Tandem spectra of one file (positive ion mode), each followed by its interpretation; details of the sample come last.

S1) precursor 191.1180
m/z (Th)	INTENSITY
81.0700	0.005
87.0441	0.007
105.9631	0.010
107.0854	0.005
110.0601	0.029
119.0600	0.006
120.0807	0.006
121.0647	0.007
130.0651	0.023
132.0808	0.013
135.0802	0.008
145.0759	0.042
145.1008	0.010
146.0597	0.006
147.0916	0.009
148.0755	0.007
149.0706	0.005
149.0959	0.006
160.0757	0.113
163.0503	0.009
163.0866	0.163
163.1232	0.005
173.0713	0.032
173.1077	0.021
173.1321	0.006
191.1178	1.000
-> Composition C11H15N2O+; not identified further. It comes off at 2.0 min.
Peaks:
- m/z 110.0601 C6H8NO+
- m/z 121.0647 C8H9O+
- m/z 130.0651 C9H8N+
- m/z 132.0808 C9H10N+
- m/z 135.0802 C9H11O+
- m/z 145.0759 C9H9N2+
- m/z 147.0916 C9H11N2+
- m/z 148.0755 C9H10NO+
- m/z 160.0757 C10H10NO+
- m/z 163.0866 C9H11N2O+
- m/z 173.1077 C11H13N2+
- m/z 191.1178 C11H15N2O+ precursor

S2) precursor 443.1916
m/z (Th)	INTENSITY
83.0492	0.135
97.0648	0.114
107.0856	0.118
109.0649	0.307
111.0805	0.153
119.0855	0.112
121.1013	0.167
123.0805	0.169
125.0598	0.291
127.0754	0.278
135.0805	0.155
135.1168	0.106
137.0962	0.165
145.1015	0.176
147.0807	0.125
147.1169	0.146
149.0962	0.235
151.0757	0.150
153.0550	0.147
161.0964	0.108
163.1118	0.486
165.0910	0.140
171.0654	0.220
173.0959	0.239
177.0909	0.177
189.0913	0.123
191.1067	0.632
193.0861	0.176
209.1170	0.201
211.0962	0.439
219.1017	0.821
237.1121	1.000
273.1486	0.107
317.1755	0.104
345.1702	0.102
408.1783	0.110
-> C21H31O10+; most likely C21H30O10 as [M+H]+. No structure assigned. It comes off at 5.4 min.
Peaks:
- m/z 83.0492 C5H7O+
- m/z 97.0648 C6H9O+
- m/z 107.0856 C8H11+
- m/z 109.0649 C7H9O+
- m/z 111.0805 C7H11O+
- m/z 119.0855 C9H11+
- m/z 125.0598 C7H9O2+
- m/z 127.0754 C7H11O2+
- m/z 135.0805 C9H11O+
- m/z 135.1168 C10H15+
- m/z 137.0962 C9H13O+
- m/z 145.1015 C11H13+
- m/z 147.0807 C10H11O+
- m/z 147.1169 C11H15+
- m/z 149.0962 C10H13O+
- m/z 151.0757 C9H11O2+
- m/z 153.0550 C8H9O3+
- m/z 161.0964 C11H13O+
- m/z 163.1118 C11H15O+
- m/z 165.0910 C10H13O2+
- m/z 171.0654 C8H11O4+
- m/z 173.0959 C12H13O+
- m/z 177.0909 C11H13O2+
- m/z 189.0913 C12H13O2+
- m/z 191.1067 C12H15O2+
- m/z 193.0861 C11H13O3+
- m/z 209.1170 C12H17O3+
- m/z 211.0962 C11H15O4+
- m/z 219.1017 C13H15O3+
- m/z 237.1121 C13H17O4+
- m/z 273.1486 C17H21O3+
- m/z 317.1755 C19H25O4+
- m/z 345.1702 C20H25O5+
- m/z 408.1783 C21H28O8+•

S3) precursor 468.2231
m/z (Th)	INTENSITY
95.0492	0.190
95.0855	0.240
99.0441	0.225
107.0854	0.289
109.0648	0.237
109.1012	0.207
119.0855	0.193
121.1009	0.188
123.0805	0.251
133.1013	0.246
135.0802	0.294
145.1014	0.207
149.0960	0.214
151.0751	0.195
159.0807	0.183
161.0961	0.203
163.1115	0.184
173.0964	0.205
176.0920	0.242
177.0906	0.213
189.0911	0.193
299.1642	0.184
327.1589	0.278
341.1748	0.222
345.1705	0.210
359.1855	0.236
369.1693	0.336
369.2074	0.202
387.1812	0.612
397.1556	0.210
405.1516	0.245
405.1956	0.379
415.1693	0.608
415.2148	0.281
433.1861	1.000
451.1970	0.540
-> Composition C23H34NO9+; not identified further. It comes off at 6.6 min.
Peaks:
- m/z 95.0492 C6H7O+
- m/z 95.0855 C7H11+
- m/z 99.0441 C5H7O2+
- m/z 107.0854 C8H11+
- m/z 109.0648 C7H9O+
- m/z 109.1012 C8H13+
- m/z 119.0855 C9H11+
- m/z 135.0802 C9H11O+
- m/z 145.1014 C11H13+
- m/z 149.0960 C10H13O+
- m/z 151.0751 C9H11O2+
- m/z 159.0807 C11H11O+
- m/z 161.0961 C11H13O+
- m/z 163.1115 C11H15O+
- m/z 173.0964 C12H13O+
- m/z 176.0920 C7H14NO4+
- m/z 177.0906 C11H13O2+
- m/z 189.0911 C12H13O2+
- m/z 299.1642 C19H23O3+
- m/z 327.1589 C20H23O4+
- m/z 341.1748 C21H25O4+
- m/z 345.1705 C20H25O5+
- m/z 359.1855 C21H27O5+
- m/z 369.1693 C22H25O5+
- m/z 387.1812 C22H27O6+
- m/z 433.1861 C23H29O8+
- m/z 451.1970 C23H31O9+

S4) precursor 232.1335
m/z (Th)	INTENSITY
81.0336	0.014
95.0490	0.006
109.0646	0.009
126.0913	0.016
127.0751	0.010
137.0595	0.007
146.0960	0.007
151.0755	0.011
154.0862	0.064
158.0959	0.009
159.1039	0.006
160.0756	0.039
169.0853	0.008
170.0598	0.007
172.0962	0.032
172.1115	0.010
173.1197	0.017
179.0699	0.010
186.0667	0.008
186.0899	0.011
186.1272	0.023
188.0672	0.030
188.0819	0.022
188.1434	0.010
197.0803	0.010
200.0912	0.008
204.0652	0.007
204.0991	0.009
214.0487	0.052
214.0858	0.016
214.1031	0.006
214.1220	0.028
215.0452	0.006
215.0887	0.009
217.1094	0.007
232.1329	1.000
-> Composition C14H18NO2+; not identified further. It comes off at 2.7 min.
Peaks:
- m/z 81.0336 C5H5O+
- m/z 95.0490 C6H7O+
- m/z 109.0646 C7H9O+
- m/z 126.0913 C7H12NO+
- m/z 127.0751 C7H11O2+
- m/z 137.0595 C8H9O2+
- m/z 146.0960 C10H12N+
- m/z 151.0755 C9H11O2+
- m/z 154.0862 C8H12NO2+
- m/z 158.0959 C11H12N+
- m/z 159.1039 C11H13N+•
- m/z 160.0756 C10H10NO+
- m/z 170.0598 C11H8NO+
- m/z 172.1115 C12H14N+
- m/z 173.1197 C12H15N+•
- m/z 186.0667 C12H10O2+•
- m/z 186.1272 C13H16N+
- m/z 188.1434 C13H18N+
- m/z 214.1220 C14H16NO+
- m/z 217.1094 C13H15NO2+•
- m/z 232.1329 C14H18NO2+ precursor

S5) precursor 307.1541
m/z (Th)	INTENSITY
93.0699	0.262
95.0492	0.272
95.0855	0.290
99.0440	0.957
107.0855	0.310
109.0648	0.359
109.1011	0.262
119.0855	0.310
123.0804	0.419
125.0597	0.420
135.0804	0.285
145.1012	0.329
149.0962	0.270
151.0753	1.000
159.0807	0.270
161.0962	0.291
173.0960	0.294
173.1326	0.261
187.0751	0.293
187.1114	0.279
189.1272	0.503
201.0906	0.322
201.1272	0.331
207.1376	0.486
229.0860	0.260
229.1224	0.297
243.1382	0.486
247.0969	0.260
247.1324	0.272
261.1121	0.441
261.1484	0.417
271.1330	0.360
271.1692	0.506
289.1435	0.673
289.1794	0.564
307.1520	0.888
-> C17H23O5+; most likely C17H22O5 as [M+H]+. No structure assigned. It comes off at 6.7 min.
Peaks:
- m/z 93.0699 C7H9+
- m/z 95.0492 C6H7O+
- m/z 95.0855 C7H11+
- m/z 99.0440 C5H7O2+
- m/z 107.0855 C8H11+
- m/z 109.0648 C7H9O+
- m/z 109.1011 C8H13+
- m/z 119.0855 C9H11+
- m/z 125.0597 C7H9O2+
- m/z 135.0804 C9H11O+
- m/z 145.1012 C11H13+
- m/z 149.0962 C10H13O+
- m/z 151.0753 C9H11O2+
- m/z 159.0807 C11H11O+
- m/z 161.0962 C11H13O+
- m/z 173.0960 C12H13O+
- m/z 173.1326 C13H17+
- m/z 187.0751 C12H11O2+
- m/z 187.1114 C13H15O+
- m/z 189.1272 C13H17O+
- m/z 201.0906 C13H13O2+
- m/z 201.1272 C14H17O+
- m/z 207.1376 C13H19O2+
- m/z 229.0860 C14H13O3+
- m/z 229.1224 C15H17O2+
- m/z 243.1382 C16H19O2+
- m/z 247.0969 C14H15O4+
- m/z 247.1324 C15H19O3+
- m/z 261.1121 C15H17O4+
- m/z 261.1484 C16H21O3+
- m/z 271.1330 C17H19O3+
- m/z 289.1435 C17H21O4+
- m/z 307.1520 C17H23O5+ precursor

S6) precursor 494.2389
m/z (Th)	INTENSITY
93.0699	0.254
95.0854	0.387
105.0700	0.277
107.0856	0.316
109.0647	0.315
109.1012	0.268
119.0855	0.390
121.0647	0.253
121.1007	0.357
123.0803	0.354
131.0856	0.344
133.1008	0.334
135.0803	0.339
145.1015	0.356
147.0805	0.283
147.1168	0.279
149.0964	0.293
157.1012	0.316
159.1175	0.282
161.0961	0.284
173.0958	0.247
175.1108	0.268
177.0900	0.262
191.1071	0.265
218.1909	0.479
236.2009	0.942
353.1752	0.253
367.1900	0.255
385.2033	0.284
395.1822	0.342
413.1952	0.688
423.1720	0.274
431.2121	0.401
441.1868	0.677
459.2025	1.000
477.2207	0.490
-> Composition C25H36NO9+; not identified further. It comes off at 6.9 min.
Peaks:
- m/z 93.0699 C7H9+
- m/z 95.0854 C7H11+
- m/z 105.0700 C8H9+
- m/z 107.0856 C8H11+
- m/z 109.0647 C7H9O+
- m/z 109.1012 C8H13+
- m/z 119.0855 C9H11+
- m/z 121.0647 C8H9O+
- m/z 131.0856 C10H11+
- m/z 135.0803 C9H11O+
- m/z 145.1015 C11H13+
- m/z 147.0805 C10H11O+
- m/z 147.1168 C11H15+
- m/z 149.0964 C10H13O+
- m/z 157.1012 C12H13+
- m/z 159.1175 C12H15+
- m/z 161.0961 C11H13O+
- m/z 173.0958 C12H13O+
- m/z 175.1108 C12H15O+
- m/z 177.0900 C11H13O2+
- m/z 191.1071 C12H15O2+
- m/z 218.1909 C15H24N+
- m/z 236.2009 C15H26NO+
- m/z 353.1752 C22H25O4+
- m/z 367.1900 C23H27O4+
- m/z 413.1952 C24H29O6+
- m/z 459.2025 C25H31O8+

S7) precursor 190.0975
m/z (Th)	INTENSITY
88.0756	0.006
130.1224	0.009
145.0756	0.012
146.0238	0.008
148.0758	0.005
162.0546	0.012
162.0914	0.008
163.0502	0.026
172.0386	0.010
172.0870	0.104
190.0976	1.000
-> Composition C10H12N3O+; not identified further. It comes off at 3.9 min.
Peaks:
- m/z 145.0756 C9H9N2+
- m/z 148.0758 C9H10NO+
- m/z 172.0870 C10H10N3+
- m/z 190.0976 C10H12N3O+ precursor

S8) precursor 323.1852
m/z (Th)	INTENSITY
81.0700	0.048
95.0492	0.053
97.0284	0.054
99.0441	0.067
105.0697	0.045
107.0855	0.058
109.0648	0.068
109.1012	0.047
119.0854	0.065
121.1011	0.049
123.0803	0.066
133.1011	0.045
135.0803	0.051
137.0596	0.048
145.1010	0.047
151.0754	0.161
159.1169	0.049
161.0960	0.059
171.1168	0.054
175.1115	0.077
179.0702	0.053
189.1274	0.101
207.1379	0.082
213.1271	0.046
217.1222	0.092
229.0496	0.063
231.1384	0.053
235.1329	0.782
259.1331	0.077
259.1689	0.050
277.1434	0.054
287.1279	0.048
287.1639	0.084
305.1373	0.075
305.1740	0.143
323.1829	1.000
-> Not annotated. It comes off at 6.3 min.

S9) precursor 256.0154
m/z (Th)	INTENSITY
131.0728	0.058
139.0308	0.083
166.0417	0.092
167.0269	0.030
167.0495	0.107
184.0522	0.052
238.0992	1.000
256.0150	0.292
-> No annotation. It comes off at 4.7 min.

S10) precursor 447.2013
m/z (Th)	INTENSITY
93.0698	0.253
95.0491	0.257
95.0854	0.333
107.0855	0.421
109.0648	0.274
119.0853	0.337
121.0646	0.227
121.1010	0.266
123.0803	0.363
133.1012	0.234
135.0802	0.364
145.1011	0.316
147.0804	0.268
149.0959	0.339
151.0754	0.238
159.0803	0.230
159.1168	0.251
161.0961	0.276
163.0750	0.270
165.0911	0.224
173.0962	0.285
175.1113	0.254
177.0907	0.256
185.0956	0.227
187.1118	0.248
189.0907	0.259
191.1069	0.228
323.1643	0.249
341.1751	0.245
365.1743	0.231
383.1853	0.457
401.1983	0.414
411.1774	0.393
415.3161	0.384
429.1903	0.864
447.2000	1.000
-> C24H31O8+; most likely C24H30O8 as [M+H]+. No structure assigned. It comes off at 6.5 min.
Peaks:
- m/z 93.0698 C7H9+
- m/z 95.0491 C6H7O+
- m/z 95.0854 C7H11+
- m/z 107.0855 C8H11+
- m/z 109.0648 C7H9O+
- m/z 119.0853 C9H11+
- m/z 121.0646 C8H9O+
- m/z 135.0802 C9H11O+
- m/z 145.1011 C11H13+
- m/z 147.0804 C10H11O+
- m/z 149.0959 C10H13O+
- m/z 151.0754 C9H11O2+
- m/z 159.0803 C11H11O+
- m/z 159.1168 C12H15+
- m/z 161.0961 C11H13O+
- m/z 163.0750 C10H11O2+
- m/z 165.0911 C10H13O2+
- m/z 173.0962 C12H13O+
- m/z 175.1113 C12H15O+
- m/z 177.0907 C11H13O2+
- m/z 185.0956 C13H13O+
- m/z 187.1118 C13H15O+
- m/z 189.0907 C12H13O2+
- m/z 191.1069 C12H15O2+
- m/z 323.1643 C21H23O3+
- m/z 341.1751 C21H25O4+
- m/z 365.1743 C23H25O4+
- m/z 383.1853 C23H27O5+
- m/z 429.1903 C24H29O7+
- m/z 447.2000 C24H31O8+ precursor

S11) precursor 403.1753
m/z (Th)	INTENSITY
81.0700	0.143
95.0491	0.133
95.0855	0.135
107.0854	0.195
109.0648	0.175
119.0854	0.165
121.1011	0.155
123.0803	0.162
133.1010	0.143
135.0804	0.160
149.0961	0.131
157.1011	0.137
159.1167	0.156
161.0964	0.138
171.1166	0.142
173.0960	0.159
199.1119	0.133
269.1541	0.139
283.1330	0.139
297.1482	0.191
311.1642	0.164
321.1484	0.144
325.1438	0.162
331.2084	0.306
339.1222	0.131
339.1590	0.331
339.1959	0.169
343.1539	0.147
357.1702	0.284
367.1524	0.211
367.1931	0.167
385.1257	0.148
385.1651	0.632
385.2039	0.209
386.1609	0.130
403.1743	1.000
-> Composition C22H27O7+; not identified further. It comes off at 6.5 min.
Peaks:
- m/z 81.0700 C6H9+
- m/z 95.0491 C6H7O+
- m/z 95.0855 C7H11+
- m/z 107.0854 C8H11+
- m/z 109.0648 C7H9O+
- m/z 119.0854 C9H11+
- m/z 135.0804 C9H11O+
- m/z 149.0961 C10H13O+
- m/z 157.1011 C12H13+
- m/z 159.1167 C12H15+
- m/z 161.0964 C11H13O+
- m/z 171.1166 C13H15+
- m/z 173.0960 C12H13O+
- m/z 199.1119 C14H15O+
- m/z 269.1541 C18H21O2+
- m/z 283.1330 C18H19O3+
- m/z 297.1482 C19H21O3+
- m/z 311.1642 C20H23O3+
- m/z 321.1484 C21H21O3+
- m/z 325.1438 C20H21O4+
- m/z 339.1222 C20H19O5+
- m/z 339.1590 C21H23O4+
- m/z 343.1539 C20H23O5+
- m/z 357.1702 C21H25O5+
- m/z 385.1651 C22H25O6+
- m/z 403.1743 C22H27O7+ precursor

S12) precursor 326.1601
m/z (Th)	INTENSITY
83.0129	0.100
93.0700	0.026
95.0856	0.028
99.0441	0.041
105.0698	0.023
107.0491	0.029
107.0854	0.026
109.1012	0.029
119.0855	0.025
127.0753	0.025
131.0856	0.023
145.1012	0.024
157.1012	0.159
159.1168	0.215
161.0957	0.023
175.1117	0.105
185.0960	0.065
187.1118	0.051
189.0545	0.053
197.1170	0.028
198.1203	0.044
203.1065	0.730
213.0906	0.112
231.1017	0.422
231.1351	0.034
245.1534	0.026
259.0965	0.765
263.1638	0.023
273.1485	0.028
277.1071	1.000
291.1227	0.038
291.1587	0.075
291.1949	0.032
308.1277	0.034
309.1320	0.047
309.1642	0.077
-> C16H24NO6+; most likely C16H20O6 as [M+NH4]+. No structure assigned. It comes off at 6.9 min.
Chance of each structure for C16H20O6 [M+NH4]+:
- 0.23 COC1OC(=O)CC2C3CCCC4(C)C(=O)OC(C34)C3OC123
- 0.03 COC1OC(=O)C=C2C3CCCC4(C)C(=O)OC(C(O)C21)C34
- 0.74 other
Peaks:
- m/z 83.0129 C4H3O2+
- m/z 99.0441 C5H7O2+
- m/z 157.1012 C12H13+
- m/z 159.1168 C12H15+
- m/z 175.1117 C12H15O+
- m/z 185.0960 C13H13O+
- m/z 187.1118 C13H15O+
- m/z 203.1065 C13H15O2+
- m/z 213.0906 C14H13O2+
- m/z 231.1017 C14H15O3+
- m/z 259.0965 C15H15O4+
- m/z 277.1071 C15H17O5+

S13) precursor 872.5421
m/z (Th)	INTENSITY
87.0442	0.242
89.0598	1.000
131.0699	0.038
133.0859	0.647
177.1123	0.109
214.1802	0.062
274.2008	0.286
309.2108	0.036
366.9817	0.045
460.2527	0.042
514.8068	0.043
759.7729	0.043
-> Composition C38H82NO20+; not identified further. It comes off at 5.3 min.
Peaks:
- m/z 87.0442 C4H7O2+
- m/z 89.0598 C4H9O2+
- m/z 177.1123 C8H17O4+
- m/z 214.1802 C12H24NO2+
- m/z 274.2008 C14H28NO4+
- m/z 460.2527 C22H38NO9+

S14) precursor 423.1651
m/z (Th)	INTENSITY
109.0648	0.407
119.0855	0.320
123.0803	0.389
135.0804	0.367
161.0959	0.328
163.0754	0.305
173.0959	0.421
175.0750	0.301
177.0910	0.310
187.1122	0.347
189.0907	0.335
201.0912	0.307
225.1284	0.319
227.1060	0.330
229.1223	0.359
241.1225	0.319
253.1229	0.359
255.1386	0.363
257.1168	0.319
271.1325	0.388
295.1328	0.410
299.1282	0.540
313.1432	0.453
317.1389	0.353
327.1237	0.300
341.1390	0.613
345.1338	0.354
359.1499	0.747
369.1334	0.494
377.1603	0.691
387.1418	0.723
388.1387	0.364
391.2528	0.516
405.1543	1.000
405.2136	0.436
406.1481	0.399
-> C21H27O9+; most likely C21H26O9 as [M+H]+. No structure assigned. Class: Prenol lipids. It comes off at 5.0 min.
Peaks:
- m/z 109.0648 C7H9O+
- m/z 119.0855 C9H11+
- m/z 135.0804 C9H11O+
- m/z 161.0959 C11H13O+
- m/z 163.0754 C10H11O2+
- m/z 173.0959 C12H13O+
- m/z 175.0750 C11H11O2+
- m/z 177.0910 C11H13O2+
- m/z 187.1122 C13H15O+
- m/z 189.0907 C12H13O2+
- m/z 201.0912 C13H13O2+
- m/z 227.1060 C15H15O2+
- m/z 229.1223 C15H17O2+
- m/z 241.1225 C16H17O2+
- m/z 253.1229 C17H17O2+
- m/z 255.1386 C17H19O2+
- m/z 257.1168 C16H17O3+
- m/z 271.1325 C17H19O3+
- m/z 295.1328 C19H19O3+
- m/z 299.1282 C18H19O4+
- m/z 313.1432 C19H21O4+
- m/z 317.1389 C18H21O5+
- m/z 341.1390 C20H21O5+
- m/z 345.1338 C19H21O6+
- m/z 369.1334 C21H21O6+
- m/z 377.1603 C20H25O7+
- m/z 405.1543 C21H25O8+

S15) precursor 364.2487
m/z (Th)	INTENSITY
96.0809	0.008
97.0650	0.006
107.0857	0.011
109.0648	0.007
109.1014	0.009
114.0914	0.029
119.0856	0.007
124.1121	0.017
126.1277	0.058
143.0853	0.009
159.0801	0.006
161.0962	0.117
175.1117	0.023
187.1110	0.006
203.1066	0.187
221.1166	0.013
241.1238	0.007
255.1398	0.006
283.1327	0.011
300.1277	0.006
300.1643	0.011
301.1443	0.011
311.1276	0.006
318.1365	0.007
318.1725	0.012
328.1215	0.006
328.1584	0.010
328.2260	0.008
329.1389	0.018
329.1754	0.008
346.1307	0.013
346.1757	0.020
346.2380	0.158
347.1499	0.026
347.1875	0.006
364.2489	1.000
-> Composition C21H34NO4+; not identified further. It comes off at 5.3 min.
Peaks:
- m/z 96.0809 C6H10N+
- m/z 107.0857 C8H11+
- m/z 109.1014 C8H13+
- m/z 114.0914 C6H12NO+
- m/z 119.0856 C9H11+
- m/z 124.1121 C8H14N+
- m/z 126.1277 C8H16N+
- m/z 143.0853 C11H11+
- m/z 161.0962 C11H13O+
- m/z 175.1117 C12H15O+
- m/z 203.1066 C13H15O2+
- m/z 221.1166 C13H17O3+
- m/z 328.2260 C21H30NO2+
- m/z 346.2380 C21H32NO3+
- m/z 364.2489 C21H34NO4+ precursor

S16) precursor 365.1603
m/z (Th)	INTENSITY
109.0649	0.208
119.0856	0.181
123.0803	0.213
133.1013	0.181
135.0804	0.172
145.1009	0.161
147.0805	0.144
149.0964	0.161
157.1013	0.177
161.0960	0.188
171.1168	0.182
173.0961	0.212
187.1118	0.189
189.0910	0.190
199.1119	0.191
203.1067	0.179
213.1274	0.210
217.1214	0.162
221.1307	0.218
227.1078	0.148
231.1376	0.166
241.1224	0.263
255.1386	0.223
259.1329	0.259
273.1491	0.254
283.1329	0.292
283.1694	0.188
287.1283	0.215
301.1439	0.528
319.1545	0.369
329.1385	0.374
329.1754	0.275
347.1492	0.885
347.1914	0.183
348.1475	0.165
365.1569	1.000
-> Unknown. It comes off at 5.5 min.

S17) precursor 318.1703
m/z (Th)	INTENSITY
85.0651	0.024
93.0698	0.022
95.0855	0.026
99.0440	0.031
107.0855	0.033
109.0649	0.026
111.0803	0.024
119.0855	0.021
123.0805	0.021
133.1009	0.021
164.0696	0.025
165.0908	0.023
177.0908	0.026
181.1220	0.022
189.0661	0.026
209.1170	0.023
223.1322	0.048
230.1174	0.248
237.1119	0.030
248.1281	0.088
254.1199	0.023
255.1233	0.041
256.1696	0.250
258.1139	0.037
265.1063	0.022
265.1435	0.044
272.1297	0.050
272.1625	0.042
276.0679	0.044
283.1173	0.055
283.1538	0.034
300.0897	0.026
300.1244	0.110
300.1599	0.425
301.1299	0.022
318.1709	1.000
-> Composition C18H24NO4+; not identified further. It comes off at 5.1 min.
Peaks:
- m/z 85.0651 C5H9O+
- m/z 93.0698 C7H9+
- m/z 95.0855 C7H11+
- m/z 99.0440 C5H7O2+
- m/z 107.0855 C8H11+
- m/z 109.0649 C7H9O+
- m/z 111.0803 C7H11O+
- m/z 119.0855 C9H11+
- m/z 164.0696 C9H10NO2+
- m/z 165.0908 C10H13O2+
- m/z 177.0908 C11H13O2+
- m/z 181.1220 C11H17O2+
- m/z 209.1170 C12H17O3+
- m/z 223.1322 C13H19O3+
- m/z 230.1174 C14H16NO2+
- m/z 237.1119 C13H17O4+
- m/z 248.1281 C14H18NO3+
- m/z 256.1696 C17H22NO+
- m/z 265.1435 C15H21O4+
- m/z 300.1599 C18H22NO3+
- m/z 318.1709 C18H24NO4+ precursor

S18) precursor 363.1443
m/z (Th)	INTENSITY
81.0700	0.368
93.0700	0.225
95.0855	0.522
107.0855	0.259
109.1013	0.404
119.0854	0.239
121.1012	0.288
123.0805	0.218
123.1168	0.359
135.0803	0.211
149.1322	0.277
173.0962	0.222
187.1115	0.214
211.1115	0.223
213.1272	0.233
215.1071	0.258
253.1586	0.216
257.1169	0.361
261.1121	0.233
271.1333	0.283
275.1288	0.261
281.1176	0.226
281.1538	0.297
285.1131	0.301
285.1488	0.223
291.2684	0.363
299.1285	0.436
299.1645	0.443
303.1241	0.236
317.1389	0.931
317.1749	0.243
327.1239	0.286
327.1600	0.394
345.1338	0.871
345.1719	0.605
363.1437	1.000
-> Composition C19H23O7+; not identified further. It comes off at 5.4 min.
Peaks:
- m/z 81.0700 C6H9+
- m/z 93.0700 C7H9+
- m/z 95.0855 C7H11+
- m/z 107.0855 C8H11+
- m/z 109.1013 C8H13+
- m/z 119.0854 C9H11+
- m/z 123.1168 C9H15+
- m/z 135.0803 C9H11O+
- m/z 149.1322 C11H17+
- m/z 173.0962 C12H13O+
- m/z 187.1115 C13H15O+
- m/z 211.1115 C15H15O+
- m/z 213.1272 C15H17O+
- m/z 215.1071 C14H15O2+
- m/z 257.1169 C16H17O3+
- m/z 261.1121 C15H17O4+
- m/z 271.1333 C17H19O3+
- m/z 281.1176 C18H17O3+
- m/z 285.1488 C18H21O3+
- m/z 299.1285 C18H19O4+
- m/z 317.1389 C18H21O5+
- m/z 345.1338 C19H21O6+
- m/z 363.1437 C19H23O7+ precursor

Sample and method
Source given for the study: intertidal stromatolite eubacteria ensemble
Mass spectrometer: Q Exactive
Method: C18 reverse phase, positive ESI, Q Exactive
Site: S5
Material: pool water (dissolved organic matter)
Setting: stromatolite barrage pool
Project: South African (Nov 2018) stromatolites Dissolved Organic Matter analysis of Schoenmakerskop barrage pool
